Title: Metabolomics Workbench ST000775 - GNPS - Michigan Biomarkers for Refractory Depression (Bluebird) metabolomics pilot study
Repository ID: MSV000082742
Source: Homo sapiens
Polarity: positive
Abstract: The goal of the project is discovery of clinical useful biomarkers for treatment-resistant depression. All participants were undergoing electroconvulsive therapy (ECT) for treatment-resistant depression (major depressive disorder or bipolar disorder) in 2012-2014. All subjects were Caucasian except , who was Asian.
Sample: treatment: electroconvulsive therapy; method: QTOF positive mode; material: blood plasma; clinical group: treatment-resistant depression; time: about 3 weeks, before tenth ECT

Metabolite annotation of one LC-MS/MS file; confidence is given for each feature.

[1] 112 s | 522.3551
(86.0978,2.9), (104.1082,13.7) [C5H14NO+], (125.0002,3.8) [C2H6O4P+], (166.0629,1.4), (184.0740,54.8) [C5H15NO4P+], (258.1108,1.7),
(339.2899,3.9) [C21H39O3+ loss of C5H14NO4P], (445.2725,1.6), (504.3464,25.0) [C26H51NO6P+ loss of H2O], (520.6876,2.7), (522.3555,100.0) [precursor]
Best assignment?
Fragments are those of a lysophosphatidylcholine. Mass fits LPC 18:1, C26H52NO7P, as [M+H]+.

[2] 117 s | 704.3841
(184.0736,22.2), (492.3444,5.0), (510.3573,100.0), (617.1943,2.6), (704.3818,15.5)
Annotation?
No annotation.

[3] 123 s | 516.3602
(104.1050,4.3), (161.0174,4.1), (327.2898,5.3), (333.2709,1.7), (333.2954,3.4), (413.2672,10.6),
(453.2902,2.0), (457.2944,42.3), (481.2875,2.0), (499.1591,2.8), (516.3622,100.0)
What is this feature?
No confident match or formula.

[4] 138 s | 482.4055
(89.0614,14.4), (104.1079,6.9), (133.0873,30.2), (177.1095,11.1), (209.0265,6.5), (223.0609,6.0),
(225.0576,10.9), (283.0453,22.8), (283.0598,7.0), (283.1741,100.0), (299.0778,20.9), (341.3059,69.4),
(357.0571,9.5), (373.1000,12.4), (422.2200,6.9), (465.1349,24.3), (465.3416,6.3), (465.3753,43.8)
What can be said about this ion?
Unassigned.

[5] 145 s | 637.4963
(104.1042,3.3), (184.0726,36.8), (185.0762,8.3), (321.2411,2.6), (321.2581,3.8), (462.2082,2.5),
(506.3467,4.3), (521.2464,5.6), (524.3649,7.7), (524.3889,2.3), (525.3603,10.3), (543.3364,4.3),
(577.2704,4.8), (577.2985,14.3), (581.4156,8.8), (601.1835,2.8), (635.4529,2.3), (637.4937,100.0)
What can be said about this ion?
Not annotated.

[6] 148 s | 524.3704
(60.0833,1.4), (86.0981,4.3), (104.1082,19.5) [C5H14NO+], (125.0005,6.7) [C2H6O4P+], (166.0635,2.6) [C5H13NO3P+], (184.0739,63.4) [C5H15NO4P+],
(258.1103,3.6) [C8H21NO6P+], (341.3054,8.5) [C21H41O3+ loss of C5H14NO4P], (447.2860,3.5) [C23H44O6P+ loss of C3H11NO], (506.3604,48.6) [C26H53NO6P+ loss of H2O], (522.6956,6.0), (524.3692,100.0) [precursor]
Annotation?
Level 3: LPC 18:0 | C26H54NO7P | [M+H]+.

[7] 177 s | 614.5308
(97.1029,2.7), (111.1180,2.9), (161.1351,2.6), (165.1289,3.1), (179.1418,2.8), (185.1171,3.2),
(189.1643,3.0), (245.2263,15.9) [C18H29+], (263.2378,30.9) [C18H31O+], (281.2471,100.0) [C18H33O2+], (299.2578,34.7) [C18H35O3+], (317.2686,73.9) [C18H37O4+],
(377.3787,3.1), (415.2609,5.5), (561.4858,16.6) [C36H65O4+ loss of 2 H2O + NH3], (579.4988,37.0) [C36H67O5+ loss of H2O + NH3], (597.5068,30.6) [C36H69O6+ loss of NH3], (614.5313,25.0) [precursor]
Which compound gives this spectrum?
C36H72NO6+; most likely C36H68O6 as [M+NH4]+. No structure assigned.

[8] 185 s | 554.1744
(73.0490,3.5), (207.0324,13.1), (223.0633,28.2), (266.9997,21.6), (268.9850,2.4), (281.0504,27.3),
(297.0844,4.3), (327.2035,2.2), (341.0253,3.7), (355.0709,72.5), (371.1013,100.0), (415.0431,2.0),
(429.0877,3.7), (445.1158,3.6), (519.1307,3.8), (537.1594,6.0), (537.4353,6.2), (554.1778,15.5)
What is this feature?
No confident match or formula.
